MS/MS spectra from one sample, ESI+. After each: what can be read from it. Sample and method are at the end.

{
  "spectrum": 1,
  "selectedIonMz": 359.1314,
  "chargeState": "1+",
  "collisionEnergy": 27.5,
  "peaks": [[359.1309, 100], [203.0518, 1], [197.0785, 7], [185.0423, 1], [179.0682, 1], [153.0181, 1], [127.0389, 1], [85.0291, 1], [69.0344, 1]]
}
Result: Ion C14H24NaO9+, likely [M+Na]+ of C14H24O9; structure open.
Assigned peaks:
- m/z 359.1309 precursor
- m/z 203.0518 C6H12NaO6+ loss of C8H12O3
- m/z 197.0785 C8H14NaO4+ loss of C6H10O5
- m/z 185.0423 C6H10NaO5+ loss of C8H14O4
- m/z 179.0682 C8H12NaO3+ loss of C6H12O6
- m/z 153.0181 C7H5O4+
- m/z 127.0389 C6H7O3+
- m/z 85.0291 C4H5O2+
- m/z 69.0344 C4H5O+

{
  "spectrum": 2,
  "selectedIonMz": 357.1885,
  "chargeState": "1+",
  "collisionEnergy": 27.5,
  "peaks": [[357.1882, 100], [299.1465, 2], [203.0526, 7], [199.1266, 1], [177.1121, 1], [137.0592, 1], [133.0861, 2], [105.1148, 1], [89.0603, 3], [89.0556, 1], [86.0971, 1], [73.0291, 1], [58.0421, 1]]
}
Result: Ion C16H30NaO7+, likely [M+Na]+ of C16H30O7; structure open.
Assigned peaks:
- m/z 357.1882 precursor
- m/z 299.1465 C13H24NaO6+ loss of C3H6O
- m/z 203.0526 C6H12NaO6+ loss of C10H18O
- m/z 177.1121 C8H17O4+ loss of C8H13NaO3
- m/z 137.0592 C8H9O2+
- m/z 133.0861 C6H13O3+
- m/z 89.0603 C4H9O2+
- m/z 73.0291 C3H5O2+

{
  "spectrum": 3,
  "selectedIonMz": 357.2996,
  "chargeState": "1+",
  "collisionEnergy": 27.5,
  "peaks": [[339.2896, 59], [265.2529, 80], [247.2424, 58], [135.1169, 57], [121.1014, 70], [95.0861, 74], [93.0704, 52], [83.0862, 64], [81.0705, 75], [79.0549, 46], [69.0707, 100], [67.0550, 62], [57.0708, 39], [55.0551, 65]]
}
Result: [M+H]+ of MG 18:1, C21H40O4; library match, given at the level the spectrum supports. Double-bond position and branching are not determined.
Assigned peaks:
- m/z 339.2896 C21H39O3+ loss of H2O
- m/z 265.2529 C18H33O+ loss of C3H8O3
- m/z 247.2424 C18H31+ loss of C3H10O4
- m/z 135.1169 C10H15+
- m/z 121.1014 C9H13+
- m/z 95.0861 C7H11+
- m/z 93.0704 C7H9+
- m/z 83.0862 C6H11+
- m/z 81.0705 C6H9+
- m/z 79.0549 C6H7+
- m/z 69.0707 C5H9+
- m/z 67.0550 C5H7+
- m/z 57.0708 C4H9+
- m/z 55.0551 C4H7+

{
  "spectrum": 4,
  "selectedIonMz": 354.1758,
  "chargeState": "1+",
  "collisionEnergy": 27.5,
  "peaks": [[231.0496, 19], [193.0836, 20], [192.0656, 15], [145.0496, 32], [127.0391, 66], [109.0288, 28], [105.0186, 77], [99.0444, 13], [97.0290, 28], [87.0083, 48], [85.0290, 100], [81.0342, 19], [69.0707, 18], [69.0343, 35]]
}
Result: Ion C14H28NO9+, likely [M+NH4]+ of C14H24O9; structure open. Class: Fatty Acyls.
Assigned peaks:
- m/z 192.0656 C10H10NO3+ loss of C4H18O6
- m/z 145.0496 C6H9O4+
- m/z 127.0391 C6H7O3+
- m/z 109.0288 C6H5O2+
- m/z 105.0186 C3H5O4+
- m/z 99.0444 C5H7O2+
- m/z 97.0290 C5H5O2+
- m/z 87.0083 C3H3O3+
- m/z 85.0290 C4H5O2+
- m/z 81.0342 C5H5O+
- m/z 69.0707 C5H9+
- m/z 69.0343 C4H5O+
Candidates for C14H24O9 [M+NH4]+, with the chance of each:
- CC(C)CCOC1OC(COC(=O)CC(=O)O)C(O)C(O)C1O (in silico) (7%)
- CCCCCOC1OC(COC(=O)CC(=O)O)C(O)C(O)C1O (in silico) (5%)
- other (88%)

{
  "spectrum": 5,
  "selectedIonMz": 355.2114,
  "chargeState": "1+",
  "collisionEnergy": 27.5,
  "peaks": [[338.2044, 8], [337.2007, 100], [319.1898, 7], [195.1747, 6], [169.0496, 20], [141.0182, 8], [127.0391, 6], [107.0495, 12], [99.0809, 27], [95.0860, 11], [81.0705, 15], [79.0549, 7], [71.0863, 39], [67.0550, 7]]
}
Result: Ion C19H31O6+, likely [M+H]+ of C19H30O6; structure open.
Assigned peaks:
- m/z 337.2007 C19H29O5+ loss of H2O
- m/z 319.1898 C19H27O4+ loss of 2 H2O
- m/z 195.1747 C13H23O+ loss of C6H8O5
- m/z 169.0496 C8H9O4+ loss of C11H22O2
- m/z 141.0182 C6H5O4+
- m/z 127.0391 C6H7O3+
- m/z 107.0495 C7H7O+
- m/z 99.0809 C6H11O+
- m/z 95.0860 C7H11+
- m/z 81.0705 C6H9+
- m/z 79.0549 C6H7+
- m/z 71.0863 C5H11+
- m/z 67.0550 C5H7+

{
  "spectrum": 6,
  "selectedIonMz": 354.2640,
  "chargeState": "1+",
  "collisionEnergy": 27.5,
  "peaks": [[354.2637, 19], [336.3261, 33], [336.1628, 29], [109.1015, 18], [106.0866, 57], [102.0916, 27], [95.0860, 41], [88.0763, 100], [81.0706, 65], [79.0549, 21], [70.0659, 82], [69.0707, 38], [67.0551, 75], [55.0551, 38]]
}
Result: Composition C20H36NO4+; not identified further.
Assigned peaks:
- m/z 354.2637 precursor
- m/z 109.1015 C8H13+
- m/z 95.0860 C7H11+
- m/z 81.0706 C6H9+
- m/z 79.0549 C6H7+
- m/z 69.0707 C5H9+
- m/z 67.0551 C5H7+
- m/z 55.0551 C4H7+

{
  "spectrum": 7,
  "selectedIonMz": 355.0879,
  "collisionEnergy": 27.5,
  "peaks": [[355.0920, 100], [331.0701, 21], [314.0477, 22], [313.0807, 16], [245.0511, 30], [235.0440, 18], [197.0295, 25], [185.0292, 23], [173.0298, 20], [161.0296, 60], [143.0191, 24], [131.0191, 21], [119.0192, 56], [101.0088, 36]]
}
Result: Not annotated.

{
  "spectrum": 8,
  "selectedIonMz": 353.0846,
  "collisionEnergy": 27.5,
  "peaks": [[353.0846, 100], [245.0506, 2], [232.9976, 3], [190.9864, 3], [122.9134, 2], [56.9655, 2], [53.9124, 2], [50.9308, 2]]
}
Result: Unknown.

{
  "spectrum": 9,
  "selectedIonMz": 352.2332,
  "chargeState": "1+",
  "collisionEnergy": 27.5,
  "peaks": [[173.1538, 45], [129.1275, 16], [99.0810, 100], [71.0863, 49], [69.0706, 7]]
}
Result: Ion C16H34NO7+, likely [M+NH4]+ of C16H30O7; structure open. Class: Fatty Acyls.
Assigned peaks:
- m/z 173.1538 C10H21O2+ loss of C6H13NO5
- m/z 129.1275 C8H17O+
- m/z 99.0810 C6H11O+
- m/z 71.0863 C5H11+
- m/z 69.0706 C5H9+

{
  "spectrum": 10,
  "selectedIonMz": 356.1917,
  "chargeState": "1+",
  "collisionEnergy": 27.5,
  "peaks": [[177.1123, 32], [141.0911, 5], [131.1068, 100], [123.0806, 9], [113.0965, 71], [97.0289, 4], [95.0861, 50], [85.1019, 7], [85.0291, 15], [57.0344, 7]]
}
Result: Ion C14H30NO9+, likely [M+NH4]+ of C14H26O9; structure open.
Assigned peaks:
- m/z 177.1123 C8H17O4+ loss of C6H13NO5
- m/z 141.0911 C8H13O2+
- m/z 131.1068 C7H15O2+
- m/z 123.0806 C8H11O+
- m/z 113.0965 C7H13O+
- m/z 97.0289 C5H5O2+
- m/z 95.0861 C7H11+
- m/z 85.1019 C6H13+
- m/z 85.0291 C4H5O2+
- m/z 57.0344 C3H5O+

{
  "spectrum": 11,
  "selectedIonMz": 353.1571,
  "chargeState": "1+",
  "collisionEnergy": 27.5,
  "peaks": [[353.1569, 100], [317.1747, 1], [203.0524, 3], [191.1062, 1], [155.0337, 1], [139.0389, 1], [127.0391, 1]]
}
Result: Composition C16H26NaO7+; not identified further.
Assigned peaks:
- m/z 353.1569 precursor
- m/z 203.0524 C6H12NaO6+ loss of C10H14O
- m/z 191.1062 C12H15O2+ loss of C4H11NaO5
- m/z 155.0337 C7H7O4+ loss of C9H19NaO3
- m/z 139.0389 C7H7O3+
- m/z 127.0391 C6H7O3+
Candidates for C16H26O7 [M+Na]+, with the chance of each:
- Schizonepetoside A, CC(=COC1OC(CO)C(O)C(O)C1O)C1CCC(C)CC1=O (26%)
- CC(C)=CC(=O)CC(C)=CCOC1OC(CO)C(O)C(O)C1O (11%)
- 6-Hydroxy-2-bornanone glucoside, CC1(C)C2CC(=O)C1(C)C(OC1OC(CO)C(O)C(O)C1O)C2 (8%)
- 5-Hydroxyfenchone glucoside, CC12CC(OC3OC(CO)C(O)C(O)C3O)C(C1)C(C)(C)C2=O (6%)
- 6-Hydroxyfenchone glucoside, CC1(C)C(=O)C2(C)CC1CC2OC1OC(CO)C(O)C(O)C1O (4%)
- other (45%)

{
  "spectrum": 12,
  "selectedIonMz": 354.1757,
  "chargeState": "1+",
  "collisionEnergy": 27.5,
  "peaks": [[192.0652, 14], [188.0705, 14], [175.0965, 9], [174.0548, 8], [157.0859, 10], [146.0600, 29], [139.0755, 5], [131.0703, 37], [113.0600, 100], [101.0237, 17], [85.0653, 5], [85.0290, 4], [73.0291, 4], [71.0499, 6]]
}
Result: Composition C14H28NO9+; not identified further.
Assigned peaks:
- m/z 192.0652 C10H10NO3+ loss of C4H18O6
- m/z 188.0705 C11H10NO2+ loss of C3H18O7
- m/z 175.0965 C8H15O4+ loss of C6H13NO5
- m/z 174.0548 C10H8NO2+ loss of C4H20O7
- m/z 157.0859 C8H13O3+ loss of C6H15NO6
- m/z 139.0755 C8H11O2+
- m/z 131.0703 C6H11O3+
- m/z 113.0600 C6H9O2+
- m/z 101.0237 C4H5O3+
- m/z 85.0653 C5H9O+
- m/z 85.0290 C4H5O2+
- m/z 73.0291 C3H5O2+
- m/z 71.0499 C4H7O+

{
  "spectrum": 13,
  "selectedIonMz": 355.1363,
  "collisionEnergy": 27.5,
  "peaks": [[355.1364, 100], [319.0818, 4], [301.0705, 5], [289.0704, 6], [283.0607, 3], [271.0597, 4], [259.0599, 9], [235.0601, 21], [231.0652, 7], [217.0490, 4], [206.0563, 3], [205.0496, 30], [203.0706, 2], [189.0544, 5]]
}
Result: No confident match or formula.

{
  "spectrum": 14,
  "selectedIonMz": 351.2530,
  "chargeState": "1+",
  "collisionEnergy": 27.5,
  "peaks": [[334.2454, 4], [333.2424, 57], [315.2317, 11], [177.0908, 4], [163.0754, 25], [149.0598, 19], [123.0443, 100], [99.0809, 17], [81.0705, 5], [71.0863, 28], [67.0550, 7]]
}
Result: Precursor ion composition C21H35O4+; no structure assigned.
Assigned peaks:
- m/z 333.2424 C21H33O3+ loss of H2O
- m/z 315.2317 C21H31O2+ loss of 2 H2O
- m/z 177.0908 C11H13O2+ loss of C10H22O2
- m/z 163.0754 C10H11O2+ loss of C11H24O2
- m/z 149.0598 C9H9O2+
- m/z 123.0443 C7H7O2+
- m/z 99.0809 C6H11O+
- m/z 81.0705 C6H9+
- m/z 71.0863 C5H11+
- m/z 67.0550 C5H7+

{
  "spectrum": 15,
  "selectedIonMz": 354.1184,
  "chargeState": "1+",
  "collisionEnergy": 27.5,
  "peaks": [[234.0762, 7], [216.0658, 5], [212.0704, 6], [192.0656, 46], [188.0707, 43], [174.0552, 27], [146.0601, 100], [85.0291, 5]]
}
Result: Ion C16H20NO8+, likely [M+H]+ of C16H19NO8; structure open.
Assigned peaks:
- m/z 234.0762 C12H12NO4+ loss of C4H8O4
- m/z 216.0658 C12H10NO3+ loss of C4H10O5
- m/z 212.0704 C13H10NO2+ loss of C3H10O6
- m/z 192.0656 C10H10NO3+ loss of C6H10O5
- m/z 188.0707 C11H10NO2+ loss of C5H10O6
- m/z 174.0552 C10H8NO2+ loss of C6H12O6
- m/z 146.0601 C9H8NO+
- m/z 85.0291 C4H5O2+
Candidates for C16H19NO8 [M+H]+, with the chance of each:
- O=C(O)CC1C(=O)N(C2OC(CO)C(O)C(O)C2O)c2ccccc21 (8%)
- O=C1Nc2ccccc2C1CC(=O)C1(O)C(O)OC(CO)C(O)C1O (4%)
- O=C(O)Cc1[nH]c2ccccc2c1OC1C(O)OC(CO)C(O)C1O (3%)
- other (85%)

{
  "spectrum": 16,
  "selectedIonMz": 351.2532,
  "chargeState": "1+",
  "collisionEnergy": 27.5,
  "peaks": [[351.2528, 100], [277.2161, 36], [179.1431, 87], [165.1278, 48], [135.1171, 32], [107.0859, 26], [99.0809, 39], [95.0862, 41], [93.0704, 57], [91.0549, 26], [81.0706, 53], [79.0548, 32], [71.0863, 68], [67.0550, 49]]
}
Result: Composition C21H35O4+; not identified further.
Assigned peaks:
- m/z 351.2528 precursor
- m/z 277.2161 C18H29O2+ loss of C3H6O2
- m/z 179.1431 C12H19O+ loss of C9H16O3
- m/z 165.1278 C11H17O+ loss of C10H18O3
- m/z 135.1171 C10H15+
- m/z 107.0859 C8H11+
- m/z 99.0809 C6H11O+
- m/z 95.0862 C7H11+
- m/z 93.0704 C7H9+
- m/z 91.0549 C7H7+
- m/z 81.0706 C6H9+
- m/z 79.0548 C6H7+
- m/z 71.0863 C5H11+
- m/z 67.0550 C5H7+

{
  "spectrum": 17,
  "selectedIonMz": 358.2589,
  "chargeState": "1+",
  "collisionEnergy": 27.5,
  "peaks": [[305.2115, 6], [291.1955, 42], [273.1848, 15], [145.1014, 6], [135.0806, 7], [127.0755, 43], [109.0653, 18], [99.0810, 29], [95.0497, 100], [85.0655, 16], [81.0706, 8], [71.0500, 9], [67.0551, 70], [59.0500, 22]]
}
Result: Ion C19H36NO5+, likely [M+NH4]+ of C19H32O5; structure open.
Assigned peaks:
- m/z 305.2115 C19H29O3+ loss of 2 H2O + NH3
- m/z 291.1955 C18H27O3+ loss of CH9NO2
- m/z 273.1848 C18H25O2+ loss of CH11NO3
- m/z 145.1014 C11H13+
- m/z 135.0806 C9H11O+
- m/z 127.0755 C7H11O2+
- m/z 109.0653 C7H9O+
- m/z 99.0810 C6H11O+
- m/z 95.0497 C6H7O+
- m/z 85.0655 C5H9O+
- m/z 81.0706 C6H9+
- m/z 71.0500 C4H7O+
- m/z 67.0551 C5H7+
- m/z 59.0500 C3H7O+

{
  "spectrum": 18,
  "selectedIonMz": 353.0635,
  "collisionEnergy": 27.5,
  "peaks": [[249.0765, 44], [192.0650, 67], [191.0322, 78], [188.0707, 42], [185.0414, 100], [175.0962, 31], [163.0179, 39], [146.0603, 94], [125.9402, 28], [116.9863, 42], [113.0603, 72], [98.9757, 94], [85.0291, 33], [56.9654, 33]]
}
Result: Unassigned.

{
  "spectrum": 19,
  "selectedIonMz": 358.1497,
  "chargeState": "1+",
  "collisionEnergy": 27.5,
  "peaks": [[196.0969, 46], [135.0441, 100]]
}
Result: Level 4: C16H24NO8+.
Assigned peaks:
- m/z 196.0969 C10H14NO3+ loss of C6H10O5
- m/z 135.0441 C8H7O2+

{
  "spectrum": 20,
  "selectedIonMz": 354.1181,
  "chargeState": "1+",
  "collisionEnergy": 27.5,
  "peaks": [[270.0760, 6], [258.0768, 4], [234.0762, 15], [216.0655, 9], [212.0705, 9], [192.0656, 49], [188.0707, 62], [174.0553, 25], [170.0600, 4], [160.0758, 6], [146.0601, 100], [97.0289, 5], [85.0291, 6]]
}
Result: Ion C16H20NO8+, likely [M+H]+ of C16H19NO8; structure open.
Assigned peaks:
- m/z 270.0760 C15H12NO4+ loss of CH8O4
- m/z 258.0768 C14H12NO4+ loss of C2H8O4
- m/z 234.0762 C12H12NO4+ loss of C4H8O4
- m/z 216.0655 C12H10NO3+ loss of C4H10O5
- m/z 212.0705 C13H10NO2+ loss of C3H10O6
- m/z 192.0656 C10H10NO3+ loss of C6H10O5
- m/z 188.0707 C11H10NO2+ loss of C5H10O6
- m/z 174.0553 C10H8NO2+ loss of C6H12O6
- m/z 170.0600 C11H8NO+ loss of C5H12O7
- m/z 160.0758 C10H10NO+ loss of C6H10O7
- m/z 146.0601 C9H8NO+
- m/z 97.0289 C5H5O2+
- m/z 85.0291 C4H5O2+
Candidates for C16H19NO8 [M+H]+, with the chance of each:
- O=C(O)CC1C(=O)N(C2OC(CO)C(O)C(O)C2O)c2ccccc21 (8%)
- O=C1Nc2ccccc2C1CC(=O)C1(O)C(O)OC(CO)C(O)C1O (4%)
- O=C(O)Cc1[nH]c2ccccc2c1OC1C(O)OC(CO)C(O)C1O (3%)
- other (85%)

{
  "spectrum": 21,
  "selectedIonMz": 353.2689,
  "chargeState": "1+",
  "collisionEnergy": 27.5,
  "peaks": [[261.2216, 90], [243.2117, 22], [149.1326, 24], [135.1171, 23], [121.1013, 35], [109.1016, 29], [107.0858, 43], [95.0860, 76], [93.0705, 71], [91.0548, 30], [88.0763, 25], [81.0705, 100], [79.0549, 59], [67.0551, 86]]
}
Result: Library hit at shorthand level: MG 18:3 | C21H36O4 | [M+H]+.
Assigned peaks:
- m/z 261.2216 C18H29O+ loss of C3H8O3
- m/z 243.2117 C18H27+ loss of C3H10O4
- m/z 149.1326 C11H17+
- m/z 135.1171 C10H15+
- m/z 121.1013 C9H13+
- m/z 109.1016 C8H13+
- m/z 107.0858 C8H11+
- m/z 95.0860 C7H11+
- m/z 93.0705 C7H9+
- m/z 91.0548 C7H7+
- m/z 81.0705 C6H9+
- m/z 79.0549 C6H7+
- m/z 67.0551 C5H7+

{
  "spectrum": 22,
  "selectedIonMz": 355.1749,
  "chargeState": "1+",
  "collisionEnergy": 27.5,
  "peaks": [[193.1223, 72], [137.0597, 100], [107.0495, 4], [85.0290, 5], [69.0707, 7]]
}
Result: Ion C18H27O7+, likely [M+H]+ of C18H26O7; structure open.
Assigned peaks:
- m/z 193.1223 C12H17O2+ loss of C6H10O5
- m/z 137.0597 C8H9O2+
- m/z 107.0495 C7H7O+
- m/z 85.0290 C4H5O2+
- m/z 69.0707 C5H9+

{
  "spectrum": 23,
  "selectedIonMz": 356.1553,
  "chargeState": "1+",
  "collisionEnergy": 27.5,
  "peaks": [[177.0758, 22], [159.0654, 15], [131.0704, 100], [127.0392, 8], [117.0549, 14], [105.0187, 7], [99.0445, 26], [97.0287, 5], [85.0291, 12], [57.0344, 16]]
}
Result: Ion C13H26NO10+, likely [M+NH4]+ of C13H22O10; structure open.
Assigned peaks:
- m/z 177.0758 C7H13O5+ loss of C6H13NO5
- m/z 159.0654 C7H11O4+ loss of C6H15NO6
- m/z 131.0704 C6H11O3+
- m/z 127.0392 C6H7O3+
- m/z 117.0549 C5H9O3+
- m/z 105.0187 C3H5O4+
- m/z 99.0445 C5H7O2+
- m/z 97.0287 C5H5O2+
- m/z 85.0291 C4H5O2+
- m/z 57.0344 C3H5O+

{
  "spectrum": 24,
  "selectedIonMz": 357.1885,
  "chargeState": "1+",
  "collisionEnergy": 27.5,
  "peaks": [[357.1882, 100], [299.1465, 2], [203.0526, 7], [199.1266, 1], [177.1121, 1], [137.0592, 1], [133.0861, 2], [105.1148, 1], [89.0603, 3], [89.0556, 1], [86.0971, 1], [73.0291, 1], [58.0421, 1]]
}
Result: Ion C16H30NaO7+, likely [M+Na]+ of C16H30O7; structure open.
Assigned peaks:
- m/z 357.1882 precursor
- m/z 299.1465 C13H24NaO6+ loss of C3H6O
- m/z 203.0526 C6H12NaO6+ loss of C10H18O
- m/z 177.1121 C8H17O4+ loss of C8H13NaO3
- m/z 137.0592 C8H9O2+
- m/z 133.0861 C6H13O3+
- m/z 89.0603 C4H9O2+
- m/z 73.0291 C3H5O2+

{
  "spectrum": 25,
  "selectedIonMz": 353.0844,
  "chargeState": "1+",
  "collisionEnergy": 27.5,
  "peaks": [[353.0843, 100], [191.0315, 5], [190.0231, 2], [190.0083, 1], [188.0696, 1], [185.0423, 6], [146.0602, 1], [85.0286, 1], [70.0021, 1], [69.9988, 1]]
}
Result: Ion C14H18NaO9+, likely [M+Na]+ of C14H18O9; structure open.
Assigned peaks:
- m/z 353.0843 precursor
- m/z 191.0315 C8H8NaO4+ loss of C6H10O5
- m/z 190.0231 C8H7NaO4+•
- m/z 185.0423 C6H10NaO5+ loss of C8H8O4
- m/z 85.0286 C4H5O2+

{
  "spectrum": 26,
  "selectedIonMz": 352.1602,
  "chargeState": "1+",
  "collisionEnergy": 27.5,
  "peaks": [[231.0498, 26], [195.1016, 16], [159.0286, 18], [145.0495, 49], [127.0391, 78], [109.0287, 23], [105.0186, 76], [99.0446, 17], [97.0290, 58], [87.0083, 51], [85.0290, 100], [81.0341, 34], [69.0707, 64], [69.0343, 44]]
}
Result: Ion C14H26NO9+, likely [M+NH4]+ of C14H22O9; structure open.
Assigned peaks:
- m/z 195.1016 C11H15O3+ loss of C3H11NO6
- m/z 159.0286 C6H7O5+ loss of C8H19NO4
- m/z 145.0495 C6H9O4+
- m/z 127.0391 C6H7O3+
- m/z 109.0287 C6H5O2+
- m/z 105.0186 C3H5O4+
- m/z 99.0446 C5H7O2+
- m/z 97.0290 C5H5O2+
- m/z 87.0083 C3H3O3+
- m/z 85.0290 C4H5O2+
- m/z 81.0341 C5H5O+
- m/z 69.0707 C5H9+
- m/z 69.0343 C4H5O+
Candidates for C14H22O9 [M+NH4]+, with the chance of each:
- CC(C)=CCOC1OC(COC(=O)CC(=O)O)C(O)C(O)C1O (in silico) (10%)
- C=CC(C)(C)OC1OC(COC(=O)CC(=O)O)C(O)C(O)C1O (in silico) (4%)
- other (86%)

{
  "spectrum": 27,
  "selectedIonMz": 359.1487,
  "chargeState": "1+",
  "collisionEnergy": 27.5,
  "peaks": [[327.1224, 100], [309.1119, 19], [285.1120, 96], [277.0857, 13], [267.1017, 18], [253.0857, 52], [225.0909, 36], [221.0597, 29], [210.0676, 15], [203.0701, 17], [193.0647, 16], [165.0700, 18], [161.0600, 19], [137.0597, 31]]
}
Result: Ion C20H23O6+, likely [M+H]+ of C20H22O6; structure open.
Assigned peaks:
- m/z 327.1224 C19H19O5+ loss of CH4O
- m/z 309.1119 C19H17O4+ loss of CH6O2
- m/z 285.1120 C17H17O4+ loss of C3H6O2
- m/z 277.0857 C18H13O3+ loss of C2H10O3
- m/z 267.1017 C17H15O3+ loss of C3H8O3
- m/z 253.0857 C16H13O3+ loss of C4H10O3
- m/z 225.0909 C15H13O2+ loss of C5H10O4
- m/z 210.0676 C14H10O2+•
- m/z 203.0701 C12H11O3+ loss of C8H12O3
- m/z 193.0647 C14H9O+ loss of C6H14O5
- m/z 165.0700 C13H9+ loss of C7H14O6
- m/z 161.0600 C10H9O2+ loss of C10H14O4
- m/z 137.0597 C8H9O2+

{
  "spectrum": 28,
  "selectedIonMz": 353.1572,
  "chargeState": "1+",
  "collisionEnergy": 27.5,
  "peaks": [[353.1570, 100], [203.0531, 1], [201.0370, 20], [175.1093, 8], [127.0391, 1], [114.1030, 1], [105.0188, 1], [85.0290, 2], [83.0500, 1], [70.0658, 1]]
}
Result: Ion C16H26NaO7+, likely [M+Na]+ of C16H26O7; structure open.
Assigned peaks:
- m/z 353.1570 precursor
- m/z 203.0531 C6H12NaO6+ loss of C10H14O
- m/z 201.0370 C6H10NaO6+ loss of C10H16O
- m/z 175.1093 C10H16NaO+ loss of C6H10O6
- m/z 127.0391 C6H7O3+
- m/z 105.0188 C3H5O4+
- m/z 85.0290 C4H5O2+
- m/z 83.0500 C5H7O+

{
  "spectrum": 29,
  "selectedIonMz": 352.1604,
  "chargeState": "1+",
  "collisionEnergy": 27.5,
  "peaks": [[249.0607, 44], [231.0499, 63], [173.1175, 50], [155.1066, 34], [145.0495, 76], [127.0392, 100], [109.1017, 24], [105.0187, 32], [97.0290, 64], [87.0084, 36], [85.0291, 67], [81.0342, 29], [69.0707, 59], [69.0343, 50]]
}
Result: Ion C14H26NO9+, likely [M+NH4]+ of C14H22O9; structure open.
Assigned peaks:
- m/z 249.0607 C9H13O8+ loss of C5H13NO
- m/z 173.1175 C9H17O3+ loss of C5H9NO6
- m/z 155.1066 C9H15O2+ loss of C5H11NO7
- m/z 145.0495 C6H9O4+
- m/z 127.0392 C6H7O3+
- m/z 109.1017 C8H13+
- m/z 105.0187 C3H5O4+
- m/z 97.0290 C5H5O2+
- m/z 87.0084 C3H3O3+
- m/z 85.0291 C4H5O2+
- m/z 81.0342 C5H5O+
- m/z 69.0707 C5H9+
- m/z 69.0343 C4H5O+
Candidates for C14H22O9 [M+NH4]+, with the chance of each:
- CC(C)=CCOC1OC(COC(=O)CC(=O)O)C(O)C(O)C1O (in silico) (10%)
- C=CC(C)(C)OC1OC(COC(=O)CC(=O)O)C(O)C(O)C1O (in silico) (4%)
- other (86%)

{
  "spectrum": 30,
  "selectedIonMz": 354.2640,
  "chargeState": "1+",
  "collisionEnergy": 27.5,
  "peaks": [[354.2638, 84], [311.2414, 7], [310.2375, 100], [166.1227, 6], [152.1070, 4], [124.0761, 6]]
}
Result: Composition C20H36NO4+; not identified further.
Assigned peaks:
- m/z 354.2638 precursor
- m/z 310.2375 C18H32NO3+ loss of C2H4O
- m/z 166.1227 C10H16NO+ loss of C10H20O3
- m/z 152.1070 C9H14NO+
- m/z 124.0761 C7H10NO+

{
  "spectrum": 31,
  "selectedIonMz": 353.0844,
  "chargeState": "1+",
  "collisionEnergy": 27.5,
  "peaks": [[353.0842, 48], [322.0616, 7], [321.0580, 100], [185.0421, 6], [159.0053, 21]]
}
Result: Ion C14H18NaO9+, likely [M+Na]+ of C14H18O9; structure open. Class: Organooxygen compounds.
Assigned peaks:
- m/z 353.0842 precursor
- m/z 321.0580 C13H14NaO8+ loss of CH4O
- m/z 185.0421 C6H10NaO5+ loss of C8H8O4
- m/z 159.0053 C7H4NaO3+ loss of C7H14O6
Candidates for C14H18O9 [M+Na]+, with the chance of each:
- COC(=O)c1cccc(OC2OC(CO)C(O)C(O)C2O)c1O (14%)
- other (86%)

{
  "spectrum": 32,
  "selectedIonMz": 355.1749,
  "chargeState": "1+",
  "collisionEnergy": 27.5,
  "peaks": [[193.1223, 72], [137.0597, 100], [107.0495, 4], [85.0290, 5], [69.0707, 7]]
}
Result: Ion C18H27O7+, likely [M+H]+ of C18H26O7; structure open.
Assigned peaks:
- m/z 193.1223 C12H17O2+ loss of C6H10O5
- m/z 137.0597 C8H9O2+
- m/z 107.0495 C7H7O+
- m/z 85.0290 C4H5O2+
- m/z 69.0707 C5H9+

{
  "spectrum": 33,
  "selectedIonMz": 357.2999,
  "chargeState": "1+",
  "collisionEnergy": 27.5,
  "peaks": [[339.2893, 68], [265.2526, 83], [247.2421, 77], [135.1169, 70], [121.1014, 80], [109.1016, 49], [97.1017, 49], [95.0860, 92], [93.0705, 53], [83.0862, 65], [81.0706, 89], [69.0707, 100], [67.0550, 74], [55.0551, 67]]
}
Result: Lipid MG 18:1 (C21H40O4, [M+H]+), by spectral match.
Assigned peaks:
- m/z 339.2893 C21H39O3+ loss of H2O
- m/z 265.2526 C18H33O+ loss of C3H8O3
- m/z 247.2421 C18H31+ loss of C3H10O4
- m/z 135.1169 C10H15+
- m/z 121.1014 C9H13+
- m/z 109.1016 C8H13+
- m/z 97.1017 C7H13+
- m/z 95.0860 C7H11+
- m/z 93.0705 C7H9+
- m/z 83.0862 C6H11+
- m/z 81.0706 C6H9+
- m/z 69.0707 C5H9+
- m/z 67.0550 C5H7+
- m/z 55.0551 C4H7+

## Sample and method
Species named by the depositors: Ardisia japonica
Acquired on: Q Exactive
Data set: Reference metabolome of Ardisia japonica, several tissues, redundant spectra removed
